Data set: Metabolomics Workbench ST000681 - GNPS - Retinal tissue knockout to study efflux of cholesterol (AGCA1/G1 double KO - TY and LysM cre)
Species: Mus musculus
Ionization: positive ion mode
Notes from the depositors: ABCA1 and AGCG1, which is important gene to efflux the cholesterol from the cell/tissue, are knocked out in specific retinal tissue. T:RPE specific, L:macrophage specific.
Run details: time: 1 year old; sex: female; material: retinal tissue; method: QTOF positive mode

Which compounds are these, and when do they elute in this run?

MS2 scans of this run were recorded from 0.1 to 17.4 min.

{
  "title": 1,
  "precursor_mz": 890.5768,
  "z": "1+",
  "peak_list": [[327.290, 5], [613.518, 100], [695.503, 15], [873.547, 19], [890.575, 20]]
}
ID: phosphatidylinositol; PI 37:4; C46H81O13P; [M+NH4]+. It comes off at 335 s.
Fragment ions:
- 890.575: C46H85NO13P+ (precursor)
- 873.547: C46H82O13P+ (loss of NH3)
- 613.518: C40H69O4+
- 327.290: C20H39O3+

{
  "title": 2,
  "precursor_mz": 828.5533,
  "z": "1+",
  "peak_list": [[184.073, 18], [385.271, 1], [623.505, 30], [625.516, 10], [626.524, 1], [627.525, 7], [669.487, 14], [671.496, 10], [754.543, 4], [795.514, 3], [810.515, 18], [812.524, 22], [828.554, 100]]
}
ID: Level 3: PC 40:9 | C48H78NO8P | [M+H]+. It comes off at 322 s.
Fragment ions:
- 828.554: C48H79NO8P+ (precursor)
- 812.524: C47H75NO8P+ (loss of CH4)
- 810.515: C48H75O8P+•
- 184.073: C5H15NO4P+

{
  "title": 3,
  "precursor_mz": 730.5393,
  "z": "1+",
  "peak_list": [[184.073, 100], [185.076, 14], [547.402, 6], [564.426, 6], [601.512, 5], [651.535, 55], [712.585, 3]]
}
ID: [M+H]+ of PC 32:2, C40H76NO8P (rule-based lipid annotation). It comes off at 351 s.
Fragment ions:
- 651.535: C39H74NO4P+•
- 184.073: C5H15NO4P+

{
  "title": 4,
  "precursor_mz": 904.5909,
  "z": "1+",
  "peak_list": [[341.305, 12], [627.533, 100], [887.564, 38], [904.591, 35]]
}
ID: phosphatidylinositol; PI 38:4; C47H83O13P; [M+NH4]+. Sum composition; the individual chains are not resolved. It comes off at 353 s.
Fragment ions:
- 904.591: C47H87NO13P+ (precursor)
- 887.564: C47H84O13P+ (loss of NH3)
- 627.533: C41H71O4+
- 341.305: C21H41O3+

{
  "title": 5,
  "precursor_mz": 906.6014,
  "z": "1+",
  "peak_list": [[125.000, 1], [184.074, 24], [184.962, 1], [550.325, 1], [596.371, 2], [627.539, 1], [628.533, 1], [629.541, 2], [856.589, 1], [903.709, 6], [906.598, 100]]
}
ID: Level 3: PC 46:12 | C54H84NO8P | [M+H]+. It comes off at 355 s.
Fragment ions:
- 906.598: C54H85NO8P+ (precursor)
- 184.074: C5H15NO4P+
- 125.000: C2H6O4P+

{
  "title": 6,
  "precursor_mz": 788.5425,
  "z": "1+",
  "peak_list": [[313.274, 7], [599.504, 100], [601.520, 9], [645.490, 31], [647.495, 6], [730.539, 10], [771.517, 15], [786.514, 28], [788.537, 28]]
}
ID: [M+NH4]+ of PG 36:4, C42H75O10P (rule-based lipid annotation). It comes off at 326 s.
Fragment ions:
- 788.537: C42H79NO10P+ (precursor)
- 771.517: C42H76O10P+ (loss of NH3)
- 730.539: C40H77NO8P+ (loss of C2H2O2)
- 601.520: C39H69O4+
- 599.504: C39H67O4+
- 313.274: C19H37O3+

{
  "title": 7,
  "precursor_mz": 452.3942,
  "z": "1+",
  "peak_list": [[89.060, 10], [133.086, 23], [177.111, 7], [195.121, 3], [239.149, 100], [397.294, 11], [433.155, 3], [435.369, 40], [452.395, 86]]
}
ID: Likely formula C24H50O6 ([M+NH4]+, ion C24H54NO6+). Class: Organooxygen compounds. It comes off at 149 s.
Fragment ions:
- 452.395: C24H54NO6+ (precursor)
- 435.369: C24H51O6+ (loss of NH3)
- 239.149: C10H23O6+
Candidates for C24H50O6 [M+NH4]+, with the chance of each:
- CCCCCCCCCCCCCCOCCOCCOCCOCCOCCO, p=0.43
- CCCCCCCCCCCCC(C)OCCOCCOCCOCCOCCO (in silico), p=0.05
- something else, p=0.52

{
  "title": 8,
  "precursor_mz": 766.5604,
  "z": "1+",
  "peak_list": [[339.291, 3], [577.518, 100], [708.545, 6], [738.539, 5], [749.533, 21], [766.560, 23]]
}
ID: PG 34:1, C40H77O10P, [M+NH4]+; phosphatidylglycerol (or its isomer BMP) by its class-specific fragments. It comes off at 349 s.
Fragment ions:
- 766.560: C40H81NO10P+ (precursor)
- 749.533: C40H78O10P+ (loss of NH3)
- 577.518: C37H69O4+

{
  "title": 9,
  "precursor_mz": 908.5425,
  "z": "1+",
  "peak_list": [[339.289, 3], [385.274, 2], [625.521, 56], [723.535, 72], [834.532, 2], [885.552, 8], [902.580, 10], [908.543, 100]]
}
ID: Fragments are those of a phosphatidylserine. Mass fits PS 46:12, C52H78NO10P, as [M+H]+. It comes off at 323 s.
Fragment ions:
- 908.543: C52H79NO10P+ (precursor)
- 339.289: C21H39O3+

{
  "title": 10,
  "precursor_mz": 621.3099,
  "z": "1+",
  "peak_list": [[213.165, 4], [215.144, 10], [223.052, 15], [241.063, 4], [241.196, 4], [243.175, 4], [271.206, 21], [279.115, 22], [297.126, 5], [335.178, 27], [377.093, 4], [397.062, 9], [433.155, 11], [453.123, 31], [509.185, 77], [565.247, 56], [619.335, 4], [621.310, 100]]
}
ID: Likely formula C33H50O7P2 ([M+H]+, ion C33H51O7P2+). Class: Benzene and substituted derivatives. It comes off at 284 s.
Fragment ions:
- 621.310: C33H51O7P2+ (precursor)
- 565.247: C29H43O7P2+ (loss of C4H8)
- 509.185: C25H35O7P2+
- 453.123: C21H27O7P2+
- 433.155: C19H31O7P2+
- 397.062: C17H19O7P2+
- 377.093: C15H23O7P2+
- 297.126: C22H17O+
- 271.206: C19H27O+
- 223.052: C11H12O3P+
Candidates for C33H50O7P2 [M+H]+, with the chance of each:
- CC(C)(C)c1ccc(OP2OCC3(CO2)COP(=O)(Oc2ccc(C(C)(C)C)cc2C(C)(C)C)OC3)c(C(C)(C)C)c1, p=0.30
- CC(C)(C)c1ccc(OP2(=O)OCC3(CO2)COP(=O)(c2ccc(C(C)(C)C)cc2C(C)(C)C)OC3)c(C(C)(C)C)c1 (in silico), p=0.04
- something else, p=0.66

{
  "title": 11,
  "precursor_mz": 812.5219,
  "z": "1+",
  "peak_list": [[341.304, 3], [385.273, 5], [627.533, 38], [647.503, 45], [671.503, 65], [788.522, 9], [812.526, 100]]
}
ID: PE 42:10, C47H74NO8P, [M+H]+; phosphatidylethanolamine by its class-specific fragments. It comes off at 350 s.
Fragment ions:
- 812.526: C47H75NO8P+ (precursor)
- 671.503: C45H67O4+
- 627.533: C41H71O4+
- 341.304: C21H41O3+

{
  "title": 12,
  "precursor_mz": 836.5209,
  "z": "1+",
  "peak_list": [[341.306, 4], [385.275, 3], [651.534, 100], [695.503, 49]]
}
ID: Lipid: PE 44:12 (C49H74NO8P, [M+H]+). It comes off at 345 s.
Fragment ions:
- 695.503: C47H67O4+
- 651.534: C43H71O4+
- 341.306: C21H41O3+

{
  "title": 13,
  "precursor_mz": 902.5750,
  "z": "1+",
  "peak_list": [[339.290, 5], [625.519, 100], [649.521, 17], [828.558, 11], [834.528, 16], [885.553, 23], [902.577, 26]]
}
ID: phosphatidylinositol; PI 38:5; C47H81O13P; [M+NH4]+. It comes off at 322 s.
Fragment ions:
- 902.577: C47H85NO13P+ (precursor)
- 834.528: C46H77NO10P+ (loss of CH8O3)
- 649.521: C36H73O9+
- 339.290: C21H39O3+

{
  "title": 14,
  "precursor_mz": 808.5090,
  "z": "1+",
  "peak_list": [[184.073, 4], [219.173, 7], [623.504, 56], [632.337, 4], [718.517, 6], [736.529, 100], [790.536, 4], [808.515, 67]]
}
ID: Level 3: PS 38:6 | C44H74NO10P | [M+H]+. It comes off at 317 s.
Fragment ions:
- 808.515: C44H75NO10P+ (precursor)
- 736.529: C42H75NO7P+ (loss of C2O3)
- 718.517: C42H73NO6P+ (loss of C2H2O4)
- 623.504: C41H67O4+
- 219.173: C15H23O+

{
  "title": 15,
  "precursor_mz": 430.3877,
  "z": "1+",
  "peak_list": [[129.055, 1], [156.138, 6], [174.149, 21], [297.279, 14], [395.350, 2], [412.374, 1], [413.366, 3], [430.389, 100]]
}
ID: Composition C25H52NO4+; not identified further. Class: Fatty Acyls. It comes off at 257 s.
Fragment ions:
- 430.389: C25H52NO4+ (precursor)
- 395.350: C25H47O3+ (loss of H2O + NH3)
- 297.279: C19H37O2+
- 174.149: C9H20NO2+
- 156.138: C9H18NO+

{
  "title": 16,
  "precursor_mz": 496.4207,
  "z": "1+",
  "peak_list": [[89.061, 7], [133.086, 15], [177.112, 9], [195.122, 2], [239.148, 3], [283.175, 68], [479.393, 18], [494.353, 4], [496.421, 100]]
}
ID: Likely formula C26H54O7 ([M+NH4]+, ion C26H58NO7+). Class: Organooxygen compounds. It comes off at 145 s.
Fragment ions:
- 496.421: C26H58NO7+ (precursor)
- 479.393: C26H55O7+ (loss of NH3)
- 283.175: C12H27O7+
Candidates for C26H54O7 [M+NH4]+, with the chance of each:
- 3,6,9,12,15,18-Hexaoxadotriacontan-1-ol, CCCCCCCCCCCCCCOCCOCCOCCOCCOCCOCCO, p=0.30
- CCCCCCCCCCCCC(C)OCCOCCOCCOCCOCCOCCO (in silico), p=0.07
- something else, p=0.63

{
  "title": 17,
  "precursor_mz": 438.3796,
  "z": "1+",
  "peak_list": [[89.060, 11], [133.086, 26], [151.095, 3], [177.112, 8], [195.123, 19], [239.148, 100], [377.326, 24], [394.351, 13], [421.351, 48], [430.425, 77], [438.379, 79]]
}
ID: Likely formula C23H48O6 ([M+NH4]+, ion C23H52NO6+). Class: Organooxygen compounds. It comes off at 131 s.
Fragment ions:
- 438.379: C23H52NO6+ (precursor)
- 421.351: C23H49O6+ (loss of NH3)
- 377.326: C21H45O5+ (loss of C2H7NO)
- 239.148: C10H23O6+
- 195.123: C8H19O5+
Candidates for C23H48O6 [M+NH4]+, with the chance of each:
- 2-[2-[2-[2-(2-tridecoxyethoxy)ethoxy]ethoxy]ethoxy]ethanol, CCCCCCCCCCCCCOCCOCCOCCOCCOCCO, p=0.20
- CCCCCCCCCCCC(C)OCCOCCOCCOCCOCCO (in silico), p=0.08
- CC(C)CC(C)CCCC(C)CCOCCOCCOCCOCCOCCO, p=0.03
- something else, p=0.69
